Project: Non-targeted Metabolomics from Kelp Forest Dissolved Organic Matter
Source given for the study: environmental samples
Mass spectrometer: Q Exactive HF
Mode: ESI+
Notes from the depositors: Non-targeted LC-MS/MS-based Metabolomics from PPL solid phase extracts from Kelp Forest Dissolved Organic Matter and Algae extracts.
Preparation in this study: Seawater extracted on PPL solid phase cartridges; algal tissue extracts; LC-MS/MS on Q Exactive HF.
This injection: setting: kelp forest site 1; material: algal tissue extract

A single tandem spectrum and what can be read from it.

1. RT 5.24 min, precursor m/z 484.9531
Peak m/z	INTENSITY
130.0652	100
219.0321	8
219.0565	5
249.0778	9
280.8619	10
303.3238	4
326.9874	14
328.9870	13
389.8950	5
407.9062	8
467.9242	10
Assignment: Not annotated.
